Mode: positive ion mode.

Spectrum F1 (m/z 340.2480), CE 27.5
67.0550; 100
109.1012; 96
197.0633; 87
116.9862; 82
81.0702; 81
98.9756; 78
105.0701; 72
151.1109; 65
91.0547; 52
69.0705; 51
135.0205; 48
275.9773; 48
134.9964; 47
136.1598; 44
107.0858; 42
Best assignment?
Ion formula C19H34NO4+; adduct and structure open. Estimated probability 0.98.
Annotated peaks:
- 67.0550: C5H7+
- 69.0705: C5H9+
- 81.0702: C6H9+
- 91.0547: C7H7+
- 105.0701: C8H9+
- 107.0858: C8H11+
- 109.1012: C8H13+
- 151.1109: C10H15O+

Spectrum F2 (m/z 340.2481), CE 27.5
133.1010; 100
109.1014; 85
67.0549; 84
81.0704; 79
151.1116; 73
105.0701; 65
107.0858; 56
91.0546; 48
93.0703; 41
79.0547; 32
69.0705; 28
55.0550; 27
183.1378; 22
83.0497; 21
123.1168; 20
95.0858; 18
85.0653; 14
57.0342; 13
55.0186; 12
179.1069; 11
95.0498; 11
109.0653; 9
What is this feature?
Ion formula C19H34NO4+; adduct and structure open. Estimated probability 1.00.
Annotated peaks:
- 55.0186: C3H3O+
- 55.0550: C4H7+
- 57.0342: C3H5O+
- 67.0549: C5H7+
- 69.0705: C5H9+
- 79.0547: C6H7+
- 81.0704: C6H9+
- 83.0497: C5H7O+
- 85.0653: C5H9O+
- 91.0546: C7H7+
- 93.0703: C7H9+
- 95.0498: C6H7O+
- 95.0858: C7H11+
- 105.0701: C8H9+
- 107.0858: C8H11+
- 109.0653: C7H9O+
- 109.1014: C8H13+
- 123.1168: C9H15+
- 133.1010: C10H13+
- 151.1116: C10H15O+
- 179.1069: C11H15O2+
- 183.1378: C11H19O2+

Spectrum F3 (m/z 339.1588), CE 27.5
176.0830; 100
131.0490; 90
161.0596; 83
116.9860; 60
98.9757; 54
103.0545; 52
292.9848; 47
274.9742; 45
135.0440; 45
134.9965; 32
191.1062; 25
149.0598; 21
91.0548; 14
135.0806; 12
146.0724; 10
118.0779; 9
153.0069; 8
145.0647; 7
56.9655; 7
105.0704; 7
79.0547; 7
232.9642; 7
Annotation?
Ion formula C21H23O4+; adduct and structure open. Estimated probability 0.90.
Annotated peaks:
- 79.0547: C6H7+
- 91.0548: C7H7+
- 103.0545: C8H7+
- 105.0704: C8H9+
- 131.0490: C9H7O+
- 135.0440: C8H7O2+
- 135.0806: C9H11O+
- 145.0647: C10H9O+
- 149.0598: C9H9O2+
- 161.0596: C10H9O2+
- 176.0830: C11H12O2+•
- 191.1062: C12H15O2+

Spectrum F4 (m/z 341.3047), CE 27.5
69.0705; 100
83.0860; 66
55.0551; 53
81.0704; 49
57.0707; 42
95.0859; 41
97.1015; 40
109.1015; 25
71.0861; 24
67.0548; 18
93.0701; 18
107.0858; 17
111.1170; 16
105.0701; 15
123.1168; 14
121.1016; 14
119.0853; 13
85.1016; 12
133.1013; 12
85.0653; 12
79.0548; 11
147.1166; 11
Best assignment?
Ion formula C21H41O3+; adduct and structure open. Estimated probability 1.00.
Annotated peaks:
- 55.0551: C4H7+
- 57.0707: C4H9+
- 67.0548: C5H7+
- 69.0705: C5H9+
- 71.0861: C5H11+
- 79.0548: C6H7+
- 81.0704: C6H9+
- 83.0860: C6H11+
- 85.0653: C5H9O+
- 85.1016: C6H13+
- 93.0701: C7H9+
- 95.0859: C7H11+
- 97.1015: C7H13+
- 105.0701: C8H9+
- 107.0858: C8H11+
- 109.1015: C8H13+
- 111.1170: C8H15+
- 119.0853: C9H11+
- 121.1016: C9H13+
- 123.1168: C9H15+
- 133.1013: C10H13+
- 147.1166: C11H15+

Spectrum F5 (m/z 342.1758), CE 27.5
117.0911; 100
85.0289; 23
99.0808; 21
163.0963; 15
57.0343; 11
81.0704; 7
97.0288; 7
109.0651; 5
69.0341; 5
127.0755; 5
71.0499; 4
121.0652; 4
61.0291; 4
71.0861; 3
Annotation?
Likely formula C13H24O9 ([M+NH4]+, ion C13H28NO9+). Likely class: Fatty Acyls. Estimated probability 0.99.
Annotated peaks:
- 57.0343: C3H5O+
- 69.0341: C4H5O+
- 71.0499: C4H7O+
- 81.0704: C6H9+
- 85.0289: C4H5O2+
- 97.0288: C5H5O2+
- 99.0808: C6H11O+
- 109.0651: C7H9O+
- 117.0911: C6H13O2+
- 121.0652: C8H9O+
- 127.0755: C7H11O2+
- 163.0963: C7H15O4+

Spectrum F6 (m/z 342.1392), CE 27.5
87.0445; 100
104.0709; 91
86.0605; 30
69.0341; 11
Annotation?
Best ion formula, uncertain: C12H24NO10+. Estimated probability 0.52.
Annotated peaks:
- 69.0341: C4H5O+
- 86.0605: C4H8NO+
- 87.0445: C4H7O2+
- 104.0709: C4H10NO2+

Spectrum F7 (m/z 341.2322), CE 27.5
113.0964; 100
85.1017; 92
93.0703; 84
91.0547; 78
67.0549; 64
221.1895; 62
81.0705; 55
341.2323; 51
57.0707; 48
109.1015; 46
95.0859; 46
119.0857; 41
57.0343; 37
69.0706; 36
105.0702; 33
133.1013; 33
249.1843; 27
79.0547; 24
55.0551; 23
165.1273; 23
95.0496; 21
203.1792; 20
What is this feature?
Ion formula C19H33O5+; adduct and structure open. Estimated probability 0.96.
Annotated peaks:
- 55.0551: C4H7+
- 57.0343: C3H5O+
- 57.0707: C4H9+
- 67.0549: C5H7+
- 69.0706: C5H9+
- 79.0547: C6H7+
- 81.0705: C6H9+
- 85.1017: C6H13+
- 91.0547: C7H7+
- 93.0703: C7H9+
- 95.0496: C6H7O+
- 95.0859: C7H11+
- 105.0702: C8H9+
- 109.1015: C8H13+
- 113.0964: C7H13O+
- 119.0857: C9H11+
- 133.1013: C10H13+
- 165.1273: C11H17O+
- 203.1792: C15H23+
- 221.1895: C15H25O+
- 249.1843: C16H25O2+
- 341.2323: C19H33O5+ precursor

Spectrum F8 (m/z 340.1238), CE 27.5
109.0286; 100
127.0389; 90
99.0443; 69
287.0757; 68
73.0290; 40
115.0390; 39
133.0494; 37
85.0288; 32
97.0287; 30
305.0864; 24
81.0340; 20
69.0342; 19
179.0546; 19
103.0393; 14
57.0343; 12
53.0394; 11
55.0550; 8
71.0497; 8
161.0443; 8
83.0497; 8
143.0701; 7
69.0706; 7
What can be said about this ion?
Likely formula C12H18O10 ([M+NH4]+, ion C12H22NO10+). Estimated probability 0.98.
Annotated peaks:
- 53.0394: C4H5+
- 55.0550: C4H7+
- 57.0343: C3H5O+
- 69.0342: C4H5O+
- 69.0706: C5H9+
- 71.0497: C4H7O+
- 73.0290: C3H5O2+
- 81.0340: C5H5O+
- 83.0497: C5H7O+
- 85.0288: C4H5O2+
- 97.0287: C5H5O2+
- 99.0443: C5H7O2+
- 103.0393: C4H7O3+
- 109.0286: C6H5O2+
- 115.0390: C5H7O3+
- 127.0389: C6H7O3+
- 133.0494: C5H9O4+
- 143.0701: C7H11O3+
- 161.0443: C6H9O5+
- 179.0546: C6H11O6+
- 287.0757: C12H15O8+
- 305.0864: C12H17O9+

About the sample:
Species named by the depositors: Cycas revoluta
MS platform: Q Exactive
Data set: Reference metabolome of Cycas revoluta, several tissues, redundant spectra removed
